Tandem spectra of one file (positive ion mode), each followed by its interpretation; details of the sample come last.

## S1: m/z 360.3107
57.070: 72 C4H9+
60.045: 923 C2H6NO+
67.054: 80 C5H7+
81.070: 119 C6H9+
83.085: 74 C6H11+
86.060: 102 C4H8NO+
93.070: 71 C7H9+
95.085: 119 C7H11+
102.055: 204 C4H8NO2+
121.101: 79
135.117: 85 C10H15+
264.268: 715 C18H34N+
265.252: 262 C18H33O+
282.279: 999 C18H36NO+
300.289: 148 C18H38NO2+
306.280: 84 C20H36NO+
324.290: 229 C20H38NO2+
342.300: 856 C20H40NO3+
Call: C20H41NO4, seen as [M+H]+: Cer 20:0;O3. RT 6.4 min.

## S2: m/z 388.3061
60.045: 58 C2H6NO+
88.039: 173 C3H6NO2+
226.252: 24
240.269: 33
268.263: 343 C17H34NO+
314.269: 999 C18H36NO3+
328.284: 23
342.300: 98 C20H40NO3+
388.305: 192 C21H42NO5+ (precursor)
Call: Best ion formula, uncertain: C21H42NO5+. RT 6.4 min.

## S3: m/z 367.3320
67.054: 21
81.070: 29
91.054: 20
95.085: 39
125.107: 28
131.086: 22
133.101: 24
145.101: 23
153.102: 853 C8H13N2O+
159.117: 20
275.201: 67
308.294: 44 C20H38NO+
337.312: 130
349.321: 999 C22H41N2O+
367.331: 833 C22H43N2O2+ (precursor)
Call: Best ion formula, uncertain: C22H43N2O2+. This ion alone may not settle the call. RT 6.4 min.

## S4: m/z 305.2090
67.054: 125 C5H7+
79.054: 101 C6H7+
81.070: 232 C6H9+
93.070: 268 C7H9+
95.085: 224 C7H11+
107.085: 196 C8H11+
109.101: 144 C8H13+
119.086: 91 C9H11+
121.101: 330
133.101: 79 C10H13+
135.117: 259 C10H15+
147.117: 111 C11H15+
149.132: 230 C11H17+
161.132: 91 C12H17+
163.148: 95 C12H19+
259.206: 107
263.200: 337 C17H27O2+
305.209: 999 C17H30NaO3+ (precursor)
Call: The ion is C17H30NaO3+. This ion alone may not settle the call. RT 6.5 min.

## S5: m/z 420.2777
57.070: 82 C4H9+
76.022: 79 C2H6NS+
89.006: 138 C3H5OS+
95.085: 90 C7H11+
107.016: 110 C3H7O2S+
120.011: 428 C3H6NO2S+
122.027: 310 C3H8NO2S+
132.048: 158 C5H10NOS+
133.032: 82 C5H9O2S+
160.043: 198 C6H10NO2S+
161.027: 80 C6H9O3S+
178.053: 126 C6H12NO3S+
179.037: 999 C6H11O4S+
196.064: 702 C6H14NO4S+
242.248: 92 C15H32NO+
299.258: 133 C18H35O3+
312.254: 301 C18H34NO3+
344.225: 496 C18H34NO3S+
Call: Ion C21H42NO5S+, likely [M+H]+ of C21H41NO5S; structure open. Likely class: Carboxylic acids and derivatives. RT 6.5 min.
Ranked candidates for C21H41NO5S [M+H]+: 23% CCCCCCCCCCCCCCC(=O)NC(CSCC(O)CO)C(=O)O (in silico); 77% other

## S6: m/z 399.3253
69.070: 207 C5H9+
81.070: 271 C6H9+
95.086: 442 C7H11+
107.086: 296 C8H11+
109.101: 496 C8H13+
119.086: 198 C9H11+
121.101: 287
133.101: 332 C10H13+
135.117: 301 C10H15+
147.117: 252 C11H15+
149.133: 187 C11H17+
159.117: 148 C12H15+
161.132: 258 C12H17+
175.148: 176 C13H19+
215.180: 159 C16H23+
363.302: 177
381.315: 999 C27H41O+
399.325: 899 C27H43O2+ (precursor)
Call: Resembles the [M+H-H2O]+ spectrum of 24(S)-hydroxycholesterol (CC(C)C(O)CCC(C)C1CCC2C3CC=C4CC(O)CCC4(C)C3CCC12C, m/z 385.3465); the precursor differs by +O -H2. That gives C27H43O2+. Suggests CH2 oxidized to a carbonyl. The link is tentative. RT 6.5 min.

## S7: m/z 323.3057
67.055: 72 C5H7+
69.070: 56 C5H9+
71.086: 41 C5H11+
79.054: 44 C6H7+
81.070: 98 C6H9+
93.070: 75 C7H9+
95.085: 74 C7H11+
99.080: 46 C6H11O+
107.086: 67 C8H11+
109.076: 529 C6H9N2+
109.101: 52 C8H13+
121.101: 71
125.096: 37
135.117: 58 C10H15+
264.268: 44 C18H34N+
277.216: 136
305.295: 999 C20H37N2+
323.306: 506 C20H39N2O+ (precursor)
Call: The ion is C20H39N2O+. RT 6.5 min.

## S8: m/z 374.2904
55.055: 22 C4H7+
57.070: 21 C4H9+
60.045: 354 C2H6NO+
67.054: 23 C5H7+
69.070: 38 C5H9+
81.070: 37 C6H9+
83.086: 52 C6H11+
88.039: 242 C3H6NO2+
95.086: 43 C7H11+
97.101: 44 C7H13+
106.050: 999 C3H8NO3+
109.101: 31 C8H13+
121.101: 30
135.116: 27 C10H15+
338.270: 24 C20H36NO3+
356.279: 61 C20H38NO4+
374.287: 32 C20H40NO5+ (precursor)
Call: Level 3: related to the [M+H]+ ion of 3-hydroxyhexadecanoyl serine, CCCCCCCCCCCCCC(O)CC(=O)NC(CO)C(=O)O, with +CH2 (+14.0157 Da). That gives C20H39NO5 ([M+H]+). Reads as one more CH2 (methylated form or homolog). RT 6.5 min.

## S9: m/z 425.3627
57.070: 452 C4H9+
67.055: 283 C5H7+
69.070: 329 C5H9+
71.086: 180 C5H11+
81.070: 616 C6H9+
83.086: 272 C6H11+
85.028: 224 C4H5O2+
93.070: 228 C7H9+
95.085: 609 C7H11+
107.085: 250 C8H11+
109.101: 410 C8H13+
121.101: 340
123.117: 181 C9H15+
135.117: 236 C10H15+
149.132: 200 C11H17+
165.091: 999 C10H13O2+
361.310: 568 C24H41O2+
379.320: 554 C24H43O3+
Call: The ion is C26H49O4+. RT 6.5 min.

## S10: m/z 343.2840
67.055: 369 C5H7+
69.070: 191 C5H9+
81.070: 693 C6H9+
83.086: 162 C6H11+
93.070: 159 C7H9+
95.085: 790 C7H11+
97.101: 147 C7H13+
107.085: 155 C8H11+
109.101: 578 C8H13+
121.101: 225
123.117: 312 C9H15+
135.117: 232 C10H15+
149.132: 138 C11H17+
161.132: 139
163.075: 151
243.211: 157
261.221: 389 C18H29O+
279.232: 999 C18H31O2+
Call: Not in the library, but it fragments like FA 18:1;O2 offset by +28.0313 = +C2H4. Ion C20H39O4+, neutral C20H38O4. Reads as C2H4 more (chain two carbons longer, or two methyls). Treat the relationship as a lead only. RT 6.6 min.

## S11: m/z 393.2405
55.055: 43 C4H7+
57.070: 310 C4H9+
67.055: 54 C5H7+
69.070: 109 C5H9+
71.086: 244 C5H11+
81.070: 173 C6H9+
83.086: 165 C6H11+
85.101: 154 C6H13+
93.070: 33
95.085: 236 C7H11+
97.101: 71 C7H13+
98.984: 282 H4O4P+
109.101: 167 C8H13+
123.117: 91 C9H15+
135.117: 30
147.117: 44 C11H15+
155.010: 999 C3H8O5P+
239.238: 84
Call: The ion is C19H38O6P+. Likely class: Glycerophospholipids. RT 6.7 min.
Ranked candidates for C19H37O6P [M+H]+: 30% CPA(16:0/0:0), CCCCCCCCCCCCCCCC(=O)OCC1COP(=O)(O)O1; 70% other

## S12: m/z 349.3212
149.107: 697 C9H13N2+
150.115: 25
331.310: 999 C22H39N2+
349.321: 844 C22H41N2O+ (precursor)
Call: Ion C22H41N2O+, likely [M+H]+ of C22H40N2O; structure open. RT 6.7 min.

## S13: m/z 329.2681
55.018: 112 C3H3O+
55.055: 158 C4H7+
57.034: 681 C3H5O+
57.070: 192 C4H9+
61.029: 109 C2H5O2+
67.054: 136 C5H7+
69.070: 306 C5H9+
71.086: 98 C5H11+
81.070: 257 C6H9+
83.086: 423 C6H11+
93.070: 104 C7H9+
95.085: 139 C7H11+
97.101: 270 C7H13+
117.054: 999 C5H9O3+
121.101: 177
135.116: 111 C10H15+
237.221: 250 C16H29O+
311.313: 188
Call: Ion C19H37O4+, likely [M+H]+ of C19H36O4; structure open. RT 6.7 min.

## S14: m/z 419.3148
95.086: 87 C7H11+
107.085: 92 C8H11+
109.101: 96 C8H13+
145.101: 383 C11H13+
147.117: 110 C11H15+
149.133: 183 C11H17+
155.010: 97
199.148: 121 C15H19+
201.164: 102 C15H21+
213.164: 138 C16H21+
215.179: 117 C16H23+
309.257: 999 C23H33+
317.173: 140
319.242: 88 C24H31+
337.253: 252 C24H33O+
355.263: 566 C24H35O2+
373.273: 248 C24H37O3+
383.295: 125 C26H39O2+
Call: Ion C26H43O4+, likely [M+H]+ of C26H42O4; structure open. Likely class: Steroids and steroid derivatives. RT 6.8 min.
Ranked candidates for C26H42O4 [M+H]+: 12% CCOC(=O)CCC(C)C1CCC2C3CCC4CC(O)CCC4(C)C3CC(=O)C12C (in silico); 4% COC(=O)CCC(C)C1CCC2C3CCC4CC(OC)CCC4(C)C3CC(=O)C12C; 84% other

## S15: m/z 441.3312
57.070: 34
69.070: 25
71.086: 39
85.101: 30
89.060: 55
95.086: 35
107.086: 25
109.101: 32
115.036: 44
121.064: 38
121.101: 25
133.086: 25
144.065: 196 C6H10NO3+
165.091: 102 C10H13O2+
173.092: 999 C7H13N2O3+
215.102: 54 C9H15N2O4+
423.320: 97 C24H43N2O4+
441.327: 303 C24H45N2O5+ (precursor)
Call: Precursor ion composition C24H45N2O5+; no structure assigned. RT 6.9 min.

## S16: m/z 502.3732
57.070: 171 C4H9+
71.086: 390 C5H11+
85.101: 239 C6H13+
87.044: 71 C4H7O2+
89.060: 999
93.070: 57 C7H9+
121.065: 458 C8H9O+
133.086: 599
147.080: 105 C10H11O+
149.096: 39
163.112: 44 C11H15O+
165.091: 357 C10H13O2+
177.112: 156
209.117: 113 C12H17O3+
247.205: 220 C17H27O+
291.231: 270
359.206: 303 C18H31O7+
485.347: 121 C27H49O7+
Call: The ion is C27H52NO7+. Likely class: Benzene and substituted derivatives. RT 6.9 min.

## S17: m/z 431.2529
57.070: 19 C4H9+
69.070: 17 C5H9+
71.086: 12 C5H11+
81.070: 16 C6H9+
89.060: 20 C4H9O2+
93.069: 10 C7H9+
95.085: 19 C7H11+
107.085: 11 C8H11+
121.101: 8
133.101: 10 C10H13+
138.112: 9
148.997: 104 C2H7NaO4P+
166.053: 16
205.023: 169 C5H11NaO5P+
323.255: 116 C18H36NaO3+
367.301: 10
385.210: 29 C18H35NaO5P+
431.252: 999 C20H41NaO6P+ (precursor)
Call: Ion C20H41NaO6P+, likely [M+Na]+ of C20H41O6P; structure open. RT 7.0 min.

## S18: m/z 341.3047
55.055: 142 C4H7+
57.034: 85 C3H5O+
57.070: 229 C4H9+
67.054: 352 C5H7+
69.070: 296 C5H9+
71.086: 174 C5H11+
81.070: 722 C6H9+
83.086: 462 C6H11+
85.101: 100 C6H13+
95.085: 999 C7H11+
97.101: 570 C7H13+
99.080: 130 C6H11O+
109.101: 572 C8H13+
111.117: 236 C8H15+
123.117: 287 C9H15+
137.132: 140 C10H17+
267.268: 423 C18H35O+
341.305: 202 C21H41O3+ (precursor)
Call: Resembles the [M+H-H2O]+ spectrum of MG 18:1 (m/z 339.2894); the precursor differs by +H2. That gives C21H41O3+. Most simply two more hydrogens (a reduced form), position undetermined. The link is tentative. RT 7.0 min.

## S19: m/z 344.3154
55.055: 54 C4H7+
57.070: 68 C4H9+
60.045: 635 C2H6NO+
67.055: 178 C5H7+
69.070: 108 C5H9+
70.065: 79 C4H8N+
81.070: 229 C6H9+
83.086: 136 C6H11+
90.055: 60 C3H8NO2+
95.086: 280 C7H11+
97.101: 125 C7H13+
102.055: 54 C4H8NO2+
109.101: 170 C8H13+
254.284: 54 C17H36N+
266.284: 544 C18H36N+
284.295: 334 C18H38NO+
308.295: 191 C20H38NO+
326.305: 999 C20H40NO2+
Call: [M+H]+ of Cer 20:0;O2, C20H41NO3. RT 7.1 min.

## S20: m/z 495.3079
57.034: 70 C3H5O+
57.070: 246 C4H9+
67.055: 51 C5H7+
69.070: 49 C5H9+
71.086: 200 C5H11+
81.070: 103 C6H9+
83.086: 67 C6H11+
85.101: 147 C6H13+
89.060: 51 C4H9O2+
95.086: 146 C7H11+
97.101: 87 C7H13+
98.984: 167 H4O4P+
109.101: 83 C8H13+
123.117: 44 C9H15+
137.000: 57 C3H6O4P+
155.010: 553 C3H8O5P+
341.305: 999 C21H41O3+
477.298: 86 C24H46O7P+
Call: The ion is C24H48O8P+. RT 7.1 min.

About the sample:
Source given for the study: environmental samples
Mass spectrometer: Q Exactive
Method: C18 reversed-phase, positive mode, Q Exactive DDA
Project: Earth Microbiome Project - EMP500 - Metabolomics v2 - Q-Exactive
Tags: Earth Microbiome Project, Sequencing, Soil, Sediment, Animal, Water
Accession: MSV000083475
